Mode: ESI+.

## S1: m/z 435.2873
	169.0261 ... 100 C4H10O5P+
	113.0002 ... 87 CH6O4P+
	57.0707 ... 6 C4H9+
	71.0863 ... 4 C5H11+
	57.0343 ... 4
	95.0859 ... 3
-> C22H44O6P+; most likely C22H43O6P as [M+H]+. No structure assigned. Energy setting: 27.5.
Ranked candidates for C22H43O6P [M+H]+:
  0.15 CCCCCCCCC=CCCCCCCC=COCC(O)COP(=O)(O)OC (in silico)
  0.85 something else

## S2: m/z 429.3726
	165.0911 ... 100 C10H13O2+
	429.3720 ... 36 C29H49O2+ (precursor)
	163.1118 ... 20 C11H15O+
	57.0708 ... 13 C4H9+
	149.0961 ... 11 C10H13O+
	137.0962 ... 10 C9H13O+
	177.0909 ... 10 C11H13O2+
	71.0863 ... 9 C5H11+
	205.1224 ... 9 C13H17O2+
	81.0706 ... 8 C6H9+
	109.1016 ... 7 C8H13+
	191.1067 ... 7 C12H15O2+
	164.0835 ... 7
	95.0861 ... 6 C7H11+
	107.0856 ... 5 C8H11+
	119.0856 ... 5 C9H11+
	85.1017 ... 5 C6H13+
	219.1377 ... 5 C14H19O2+
	69.0706 ... 4 C5H9+
	67.0549 ... 4 C5H7+
	135.0801 ... 4 C9H11O+
	175.1118 ... 4
	201.1268 ... 3
-> Composition C29H49O2+; not identified further. Likely class: Prenol lipids. Energy setting: 27.5.
Ranked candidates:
  0.12 Cc1c(C)c2c(c(C)c1O)C=CC(C)(CCCC(C)CCCC(C)CCCC(C)C)O2 as [M+H]+
  0.09 Tocopherylquinone, CC1=C(C)C(=O)C(CCC(C)(O)CCCC(C)CCCC(C)CCCC(C)C)=C(C)C1=O as [M+H-H2O]+
  0.04 Cc1c(C)c2c(c(C)c1O)CCC(C)(CCCC(C)CCCC(C)CCCC(C)(C)O)O2 as [M+H-H2O]+
  0.03 13-hydroxy-alpha-tocopherol, Cc1c(C)c2c(c(C)c1O)CCC(C)(CCCC(C)CCCC(C)CCCC(C)CO)O2 as [M+H-H2O]+
  0.72 something else

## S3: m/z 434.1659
	272.1128 ... 100 C12H18NO6+
	132.0445 ... 38 C8H6NO+
	150.0550 ... 30 C8H8NO2+
	218.0812 ... 19 C12H12NO3+
	120.0447 ... 16 C7H6NO+
	172.0754 ... 9 C11H10NO+
	69.0342 ... 9 C4H5O+
	254.1023 ... 9 C12H16NO5+
	200.0702 ... 6 C12H10NO2+
	122.0602 ... 6 C7H8NO+
	146.0600 ... 5 C9H8NO+
	85.0290 ... 5 C4H5O2+
	138.0548 ... 5 C7H8NO2+
	134.0600 ... 5 C8H8NO+
	81.0342 ... 5 C5H5O+
	118.0654 ... 5 C8H8N+
	99.0445 ... 5 C5H7O2+
	73.0292 ... 5 C3H5O2+
	236.0916 ... 4 C12H14NO4+
	117.0550 ... 3
-> C18H28NO11+; most likely C18H27NO11 as [M+H]+. No structure assigned. Energy setting: 27.5.
Ranked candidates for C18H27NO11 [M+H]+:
  0.11 O=C(O)c1ccccc1NCC(O)C(OC1OC(CO)C(O)C(O)C1O)C(O)CO (in silico)
  0.06 O=C(O)c1ccccc1NCC(O)C(O)C(O)COC1OC(CO)C(O)C(O)C1O (in silico)
  0.03 O=C(O)c1ccccc1NCC(O)C(O)C(CO)OC1OC(CO)C(O)C(O)C1O (in silico)
  0.80 something else

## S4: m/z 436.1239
	151.0391 ... 100 C8H7O3+
	124.0396 ... 17 C6H6NO2+
	268.0817 ... 12 C12H14NO6+
	106.0292 ... 5 C6H4NO+
	418.1134 ... 5 C20H20NO9+
	125.0601 ... 3
	169.0499 ... 3
-> Composition C20H22NO10+; not identified further. Energy setting: 27.5.

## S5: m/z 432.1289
	147.0440 ... 100 C9H7O2+
	124.0395 ... 39 C6H6NO2+
	119.0494 ... 20 C8H7O+
	268.0815 ... 20 C12H14NO6+
	106.0291 ... 19 C6H4NO+
	250.0711 ... 10 C12H12NO5+
	121.0650 ... 8 C8H9O+
	91.0548 ... 8 C7H7+
	432.1289 ... 6 C21H22NO9+ (precursor)
	81.0341 ... 5 C5H5O+
	96.0449 ... 5 C5H6NO+
	78.0345 ... 5 C5H4N+
	123.0442 ... 5 C7H7O2+
	109.0288 ... 4
	414.1186 ... 4
	69.0343 ... 3
-> C21H22NO9+; most likely C21H21NO9 as [M+H]+. No structure assigned. Energy setting: 27.5.
Ranked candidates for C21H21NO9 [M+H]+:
  0.15 O=C(C=Cc1ccc(O)cc1)OC1OC(COC(=O)c2cccnc2)C(O)C(O)C1O (in silico)
  0.04 O=C(C=Cc1ccc(O)cc1)OCC1OC(OC(=O)c2cccnc2)C(O)C(O)C1O (in silico)
  0.81 something else

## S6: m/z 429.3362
	429.3350 ... 100 C28H45O3+ (precursor)
	95.0860 ... 61 C7H11+
	81.0706 ... 18 C6H9+
	85.1018 ... 14 C6H13+
	113.0966 ... 11 C7H13O+
	67.0551 ... 9 C5H7+
	107.0859 ... 9 C8H11+
	105.0705 ... 8 C8H9+
	93.0706 ... 8 C7H9+
	119.0859 ... 8 C9H11+
	79.0550 ... 7 C6H7+
	133.1018 ... 7 C10H13+
	81.0342 ... 7 C5H5O+
	147.1169 ... 6 C11H15+
	411.3263 ... 6 C28H43O2+
	69.0707 ... 6 C5H9+
	299.2374 ... 5 C21H31O+
	131.0860 ... 5 C10H11+
	95.0498 ... 5 C6H7O+
	121.1017 ... 4 C9H13+
	145.1015 ... 4 C11H13+
	55.0551 ... 4 C4H7+
	157.1023 ... 4 C12H13+
	193.1230 ... 4 C12H17O2+
	269.1909 ... 4 C19H25O+
	91.0546 ... 4 C7H7+
	57.0708 ... 4 C4H9+
	135.1173 ... 4 C10H15+
	175.1128 ... 3 C12H15O+
	109.1019 ... 3 C8H13+
	393.3143 ... 3
	195.1176 ... 3 C15H15+
	285.1848 ... 3 C19H25O2+
	97.0292 ... 3 C5H5O2+
	107.0495 ... 3 C7H7O+
	159.1171 ... 3 C12H15+
-> C28H45O3+; most likely C28H44O3 as [M+H]+. No structure assigned. Energy setting: 27.5.
Ranked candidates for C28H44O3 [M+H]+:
  0.11 Ergosterol peroxide, CC(C)C(C)C=CC(C)C1CCC2C1(C)CCC1C23C=CC2(CC(O)CCC12C)OO3
  0.10 CC(C)C(C)C(O)C(O)C(C)C1CCC2C3=CC(=O)C45CC4CCC5(C)C3CCC21C
  0.06 CC(C)C(C)CC(=O)C(C)C1CCC2C3=CC(=O)C4CC(O)CCC4(C)C3CCC21C (in silico)
  0.04 CC(C)C(C)CC(=O)C(C)C1CCC2C3C(=O)C=C4CC(O)CCC4(C)C3CCC12C (in silico)
  0.69 something else

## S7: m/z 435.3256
	435.3265 ... 100 C30H43O2+ (precursor)
	119.0858 ... 50 C9H11+
	95.0861 ... 37 C7H11+
	107.0859 ... 37 C8H11+
	109.1015 ... 36 C8H13+
	81.0705 ... 34 C6H9+
	93.0705 ... 33 C7H9+
	105.0702 ... 31 C8H9+
	145.1012 ... 30 C11H13+
	67.0550 ... 26 C5H7+
	121.1014 ... 24 C9H13+
	133.1012 ... 24 C10H13+
	389.3205 ... 23 C29H41+
	159.1169 ... 21 C12H15+
	201.1638 ... 21 C15H21+
	147.1168 ... 21 C11H15+
	157.1012 ... 18 C12H13+
	131.0857 ... 17 C10H11+
	173.1321 ... 17 C13H17+
	79.0549 ... 16 C6H7+
	171.1168 ... 16 C13H15+
	69.0707 ... 16 C5H9+
	91.0548 ... 15 C7H7+
	187.1485 ... 15 C14H19+
	55.0550 ... 14 C4H7+
	143.0855 ... 14 C11H11+
	149.1325 ... 13 C11H17+
	135.1170 ... 13 C10H15+
	175.1483 ... 12 C13H19+
	199.1482 ... 12 C15H19+
	185.1323 ... 12 C14H17+
	83.0861 ... 11 C6H11+
	189.1642 ... 10 C14H21+
	203.1794 ... 10 C15H23+
	213.1637 ... 10 C16H21+
	123.1170 ... 10 C9H15+
-> Composition C30H43O2+; not identified further. Likely class: Prenol lipids. Energy setting: 27.5.

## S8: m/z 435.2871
	169.0260 ... 100 C4H10O5P+
	113.0001 ... 100 CH6O4P+
	57.0708 ... 5 C4H9+
	57.0342 ... 5 C3H5O+
	71.0863 ... 4
	95.0862 ... 3
-> C22H44O6P+; most likely C22H43O6P as [M+H]+. No structure assigned. Energy setting: 27.5.
Ranked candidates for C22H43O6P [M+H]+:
  0.15 CCCCCCCCC=CCCCCCCC=COCC(O)COP(=O)(O)OC (in silico)
  0.85 something else

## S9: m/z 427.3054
	213.1484 ... 100 C12H21O3+
	81.0705 ... 82 C6H9+
	95.0860 ... 81 C7H11+
	161.1325 ... 60 C12H17+
	195.1380 ... 48 C12H19O2+
	93.0704 ... 42 C7H9+
	67.0550 ... 41 C5H7+
	119.0856 ... 39 C9H11+
	97.0652 ... 39 C6H9O+
	179.1429 ... 34 C12H19O+
	105.0703 ... 32 C8H9+
	55.0551 ... 28 C4H7+
	79.0548 ... 28 C6H7+
	91.0549 ... 27 C7H7+
	133.1013 ... 27 C10H13+
	107.0859 ... 23 C8H11+
	135.1167 ... 21 C10H15+
	83.0861 ... 21 C6H11+
	121.1013 ... 20 C9H13+
	69.0707 ... 19 C5H9+
	83.0496 ... 17 C5H7O+
	177.1273 ... 16 C12H17O+
	71.0499 ... 16 C4H7O+
	137.1324 ... 14 C10H17+
	97.1016 ... 13 C7H13+
	409.2973 ... 12
	167.1431 ... 12 C11H19O+
	149.1324 ... 11 C11H17+
	159.1168 ... 11 C12H15+
	109.1015 ... 11 C8H13+
	391.2831 ... 10
	190.9530 ... 9
	85.0654 ... 8 C5H9O+
	111.0808 ... 7 C7H11O+
	99.0809 ... 7 C6H11O+
	125.0964 ... 6 C8H13O+
-> C24H43O6+; most likely C24H42O6 as [M+H]+. No structure assigned. Energy setting: 27.5.

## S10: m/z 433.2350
	98.9847 ... 100 H4O4P+
	261.2216 ... 56 C18H29O+
	335.2578 ... 56
	81.0706 ... 55 C6H9+
	95.0860 ... 50 C7H11+
	93.0703 ... 42 C7H9+
	67.0551 ... 39 C5H7+
	79.0550 ... 36 C6H7+
	107.0860 ... 36 C8H11+
	121.1015 ... 27 C9H13+
	405.1630 ... 23
	109.1017 ... 23 C8H13+
	135.1172 ... 21 C10H15+
	91.0551 ... 21 C7H7+
	243.2111 ... 20 C18H27+
	155.0100 ... 19 C3H8O5P+
	119.0860 ... 18 C9H11+
	69.0706 ... 17 C5H9+
	145.1013 ... 15 C11H13+
	173.0211 ... 14 C3H10O6P+
	149.1329 ... 14 C11H17+
	105.0701 ... 14 C8H9+
	131.0858 ... 14 C10H11+
	133.1011 ... 12 C10H13+
	159.1169 ... 12 C12H15+
	163.1484 ... 12 C12H19+
	147.1170 ... 11 C11H15+
	55.0551 ... 10 C4H7+
	83.0862 ... 9 C6H11+
	173.1328 ... 8 C13H17+
	57.0345 ... 8 C3H5O+
	117.0700 ... 7 C9H9+
	317.2471 ... 7
	271.0613 ... 6
	137.1327 ... 6 C10H17+
	123.1173 ... 6 C9H15+
-> C21H38O7P+; most likely C21H37O7P as [M+H]+. No structure assigned. Likely class: Glycerophospholipids. Energy setting: 27.5.

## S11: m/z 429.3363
	317.2473 ... 100 C21H33O2+
	429.3363 ... 59 C28H45O3+ (precursor)
	281.2262 ... 21 C21H29+
	299.2367 ... 21 C21H31O+
	93.0704 ... 17 C7H9+
	95.0860 ... 15 C7H11+
	81.0705 ... 14 C6H9+
	107.0859 ... 11 C8H11+
	121.1013 ... 9 C9H13+
	145.1009 ... 8 C11H13+
	147.1167 ... 8 C11H15+
	173.1325 ... 8 C13H17+
	133.1011 ... 7 C10H13+
	159.1168 ... 7 C12H15+
	119.0858 ... 7 C9H11+
	185.1324 ... 7 C14H17+
	135.1169 ... 6 C10H15+
	109.1014 ... 6 C8H13+
	123.1169 ... 6 C9H15+
	105.0702 ... 6 C8H9+
	131.0854 ... 6 C10H11+
	91.0546 ... 6 C7H7+
	207.1380 ... 6 C13H19O2+
	171.1170 ... 5 C13H15+
	187.1481 ... 5 C14H19+
	191.1428 ... 5 C13H19O+
	149.1326 ... 5 C11H17+
	79.0549 ... 5 C6H7+
	199.1477 ... 5 C15H19+
	67.0551 ... 4 C5H7+
	157.1013 ... 4 C12H13+
	261.1852 ... 4
	163.1482 ... 4
	225.1640 ... 4
	143.0855 ... 4
	318.2498 ... 4
-> Composition C28H45O3+; not identified further. Energy setting: 27.5.

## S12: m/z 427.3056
	195.1380 ... 100 C12H19O2+
	81.0705 ... 85 C6H9+
	213.1485 ... 79 C12H21O3+
	93.0704 ... 46 C7H9+
	67.0550 ... 42 C5H7+
	83.0498 ... 40 C5H7O+
	95.0860 ... 38 C7H11+
	97.0653 ... 37 C6H9O+
	79.0549 ... 32 C6H7+
	71.0498 ... 27 C4H7O+
	55.0551 ... 25 C4H7+
	107.0858 ... 24 C8H11+
	91.0548 ... 23 C7H7+
	105.0702 ... 19 C8H9+
	69.0707 ... 19 C5H9+
	177.1275 ... 18 C12H17O+
	135.1167 ... 17 C10H15+
	149.1326 ... 16 C11H17+
	83.0862 ... 16 C6H11+
	97.1017 ... 15 C7H13+
	159.1168 ... 15 C12H15+
	121.1014 ... 14 C9H13+
	133.1013 ... 13 C10H13+
	147.1168 ... 13 C11H15+
	119.0857 ... 13 C9H11+
	161.1326 ... 11 C12H17+
	131.0855 ... 11 C10H11+
	117.0702 ... 11 C9H9+
	125.0961 ... 9 C8H13O+
	85.0654 ... 9 C5H9O+
	109.1014 ... 9 C8H13+
	165.1277 ... 8 C11H17O+
	81.0340 ... 8 C5H5O+
	391.2847 ... 6 C24H39O4+
	135.0801 ... 6 C9H11O+
	55.0187 ... 6 C3H3O+
-> C24H43O6+; most likely C24H42O6 as [M+H]+. No structure assigned. Energy setting: 27.5.

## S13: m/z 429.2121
	81.0342 ... 100 C5H5O+
	95.0497 ... 72 C6H7O+
	235.1329 ... 56 C14H19O3+
	123.0442 ... 40 C7H7O2+
	97.0288 ... 40 C5H5O2+
	85.0290 ... 37 C4H5O2+
	67.0550 ... 35 C5H7+
	193.1224 ... 34 C12H17O2+
	79.0549 ... 34 C6H7+
	81.0705 ... 34 C6H9+
	69.0343 ... 33 C4H5O+
	91.0546 ... 33 C7H7+
	211.1330 ... 33 C12H19O3+
	163.1119 ... 32 C11H15O+
	429.2141 ... 31 C21H33O9+ (precursor)
	105.0703 ... 29 C8H9+
	309.1703 ... 28 C17H25O5+
	93.0704 ... 27 C7H9+
	127.0392 ... 26 C6H7O3+
	267.1596 ... 24 C15H23O4+
	57.0344 ... 23 C3H5O+
	109.0287 ... 22 C6H5O2+
	273.1492 ... 22
	107.0494 ... 21 C7H7O+
	55.0551 ... 21 C4H7+
	119.0858 ... 21 C9H11+
	83.0862 ... 20 C6H11+
	375.1798 ... 19
	95.0859 ... 18 C7H11+
	145.1013 ... 18 C11H13+
	61.0292 ... 18 C2H5O2+
	301.1433 ... 17 C18H21O4+
	121.1011 ... 16 C9H13+
	133.1016 ... 16 C10H13+
	121.0652 ... 15 C8H9O+
	147.1166 ... 15 C11H15+
-> Composition C21H33O9+; not identified further. Energy setting: 27.5.

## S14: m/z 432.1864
	167.0704 ... 100 C9H11O3+
	210.1125 ... 45 C11H16NO3+
	227.0914 ... 43 C11H15O5+
	177.0547 ... 39 C10H9O3+
	60.0453 ... 37 C2H6NO+
	209.0810 ... 36 C11H13O4+
	252.1233 ... 36 C13H18NO4+
	270.1337 ... 32 C13H20NO5+
	253.1067 ... 27 C13H17O5+
	85.0291 ... 25 C4H5O2+
	193.0868 ... 20 C11H13O3+
	161.0599 ... 20 C10H9O2+
	149.0599 ... 19 C9H9O2+
	222.1129 ... 18 C12H16NO3+
	238.1076 ... 16 C12H16NO4+
	432.1921 ... 16 C19H30NO10+ (precursor)
	121.0652 ... 15 C8H9O+
	183.0656 ... 15 C9H11O4+
	220.0967 ... 15 C12H14NO3+
	86.0970 ... 14 C5H12N+
	146.0602 ... 14 C9H8NO+
	105.0703 ... 13 C8H9+
	70.0660 ... 12 C4H8N+
	190.0865 ... 12 C11H12NO2+
	133.0647 ... 12 C9H9O+
	120.0808 ... 10 C8H10N+
	137.0598 ... 10 C8H9O2+
	69.0342 ... 10 C4H5O+
	107.0496 ... 10 C7H7O+
	131.0493 ... 10 C9H7O+
	91.0549 ... 9 C7H7+
	175.0759 ... 9 C11H11O2+
	372.1649 ... 8
	234.1133 ... 8 C13H16NO3+
	72.0815 ... 8 C4H10N+
	103.0545 ... 7 C8H7+
-> Composition C19H30NO10+; not identified further. Energy setting: 27.5.

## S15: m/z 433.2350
	335.2578 ... 100 C21H35O3+
	98.9847 ... 75 H4O4P+
	81.0705 ... 71 C6H9+
	67.0550 ... 60 C5H7+
	95.0861 ... 56 C7H11+
	79.0549 ... 54 C6H7+
	261.2215 ... 52 C18H29O+
	93.0704 ... 49 C7H9+
	107.0859 ... 39 C8H11+
	243.2112 ... 31 C18H27+
	121.1013 ... 27 C9H13+
	91.0548 ... 22 C7H7+
	109.1015 ... 22 C8H13+
	131.0857 ... 22 C10H11+
	105.0704 ... 21 C8H9+
	69.0707 ... 16 C5H9+
	119.0858 ... 16 C9H11+
	149.1327 ... 15 C11H17+
	163.1484 ... 15 C12H19+
	173.1327 ... 15 C13H17+
	135.1168 ... 14 C10H15+
	133.1011 ... 14 C10H13+
	57.0342 ... 13 C3H5O+
	55.0550 ... 12 C4H7+
	159.1171 ... 12 C12H15+
	145.1012 ... 11 C11H13+
	147.1169 ... 11 C11H15+
	173.0208 ... 10 C3H10O6P+
	123.1168 ... 9 C9H15+
	155.0105 ... 9 C3H8O5P+
	117.0701 ... 9 C9H9+
	83.0861 ... 8 C6H11+
	317.2480 ... 8
	161.1322 ... 8 C12H17+
	271.0605 ... 7
	187.1484 ... 7 C14H19+
-> C21H38O7P+; most likely C21H37O7P as [M+H]+. No structure assigned. Likely class: Glycerophospholipids. Energy setting: 27.5.

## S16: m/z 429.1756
	163.1118 ... 100 C11H15O+
	85.0290 ... 44 C4H5O2+
	127.0391 ... 37 C6H7O3+
	81.0342 ... 23 C5H5O+
	69.0343 ... 22 C4H5O+
	109.0287 ... 19 C6H5O2+
	95.0497 ... 15 C6H7O+
	97.0289 ... 14 C5H5O2+
	105.0186 ... 14 C3H5O4+
	87.0083 ... 14 C3H3O3+
	159.0289 ... 13 C6H7O5+
	145.0497 ... 12 C6H9O4+
	145.1012 ... 12 C11H13+
	107.0859 ... 10 C8H11+
	121.1014 ... 10 C9H13+
	93.0704 ... 10 C7H9+
	105.0702 ... 9 C8H9+
	223.1328 ... 8 C13H19O3+
	231.0501 ... 8 C9H11O7+
	99.0445 ... 7 C5H7O2+
	81.0705 ... 6 C6H9+
	70.0659 ... 6
	135.1169 ... 6 C10H15+
	91.0545 ... 6 C7H7+
	79.0550 ... 5 C6H7+
	53.0394 ... 5 C4H5+
	55.0187 ... 5 C3H3O+
	57.0343 ... 5 C3H5O+
	73.0292 ... 5 C3H5O2+
	181.1227 ... 4 C11H17O2+
	205.1228 ... 4 C13H17O2+
	117.0701 ... 4
	71.0498 ... 4
	119.0856 ... 4
	86.0970 ... 4
	121.0652 ... 3
-> C20H29O10+; most likely C20H28O10 as [M+H]+. No structure assigned. Energy setting: 27.5.

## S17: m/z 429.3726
	165.0911 ... 100 C10H13O2+
	429.3731 ... 47 C29H49O2+ (precursor)
	163.1116 ... 20 C11H15O+
	57.0707 ... 15 C4H9+
	149.0959 ... 13 C10H13O+
	205.1221 ... 11 C13H17O2+
	191.1066 ... 10 C12H15O2+
	177.0908 ... 10 C11H13O2+
	71.0863 ... 10 C5H11+
	137.0962 ... 8 C9H13O+
	219.1383 ... 6 C14H19O2+
	95.0862 ... 6 C7H11+
	85.1019 ... 5 C6H13+
	67.0551 ... 5 C5H7+
	69.0707 ... 5 C5H9+
	109.1015 ... 5 C8H13+
	83.0859 ... 4 C6H11+
	81.0705 ... 4 C6H9+
	107.0859 ... 4 C8H11+
	121.1015 ... 4 C9H13+
	175.1122 ... 4 C12H15O+
	187.1117 ... 4
	233.1530 ... 3
-> Composition C29H49O2+; not identified further. Likely class: Prenol lipids. Energy setting: 27.5.
Ranked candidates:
  0.12 Cc1c(C)c2c(c(C)c1O)C=CC(C)(CCCC(C)CCCC(C)CCCC(C)C)O2 as [M+H]+
  0.09 Tocopherylquinone, CC1=C(C)C(=O)C(CCC(C)(O)CCCC(C)CCCC(C)CCCC(C)C)=C(C)C1=O as [M+H-H2O]+
  0.04 Cc1c(C)c2c(c(C)c1O)CCC(C)(CCCC(C)CCCC(C)CCCC(C)(C)O)O2 as [M+H-H2O]+
  0.03 13-hydroxy-alpha-tocopherol, Cc1c(C)c2c(c(C)c1O)CCC(C)(CCCC(C)CCCC(C)CCCC(C)CO)O2 as [M+H-H2O]+
  0.72 something else

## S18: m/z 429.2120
	81.0342 ... 100 C5H5O+
	211.1329 ... 95 C12H19O3+
	429.2120 ... 84 C21H33O9+ (precursor)
	193.1224 ... 63 C12H17O2+
	97.0289 ... 54 C5H5O2+
	85.0291 ... 36 C4H5O2+
	69.0343 ... 36 C4H5O+
	95.0496 ... 31 C6H7O+
	91.0546 ... 30 C7H7+
	163.1117 ... 29 C11H15O+
	127.0391 ... 28 C6H7O3+
	81.0705 ... 25 C6H9+
	57.0344 ... 23 C3H5O+
	79.0549 ... 23 C6H7+
	109.0288 ... 22 C6H5O2+
	83.0499 ... 22 C5H7O+
	105.0703 ... 21 C8H9+
	83.0862 ... 20 C6H11+
	93.0704 ... 19 C7H9+
	147.1170 ... 18 C11H15+
	67.0551 ... 18 C5H7+
	119.0860 ... 17 C9H11+
	285.1703 ... 14 C15H25O5+
	121.1012 ... 14 C9H13+
	175.1118 ... 14 C12H15O+
	131.0854 ... 13 C10H11+
	157.1012 ... 13 C12H13+
	55.0551 ... 12 C4H7+
	107.0860 ... 11 C8H11+
	53.0394 ... 11 C4H5+
	99.0443 ... 11 C5H7O2+
	129.0701 ... 11 C10H9+
	133.1012 ... 11 C10H13+
	71.0500 ... 10 C4H7O+
	86.0971 ... 10
	107.0497 ... 9 C7H7O+
-> Composition C21H33O9+; not identified further. Energy setting: 27.5.

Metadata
Organism listed for the study: Taraxacum mongolicum
Mass spectrometer: Q Exactive
Data set: Reference metabolome of Taraxacum mongolicum, several tissues, redundant spectra removed
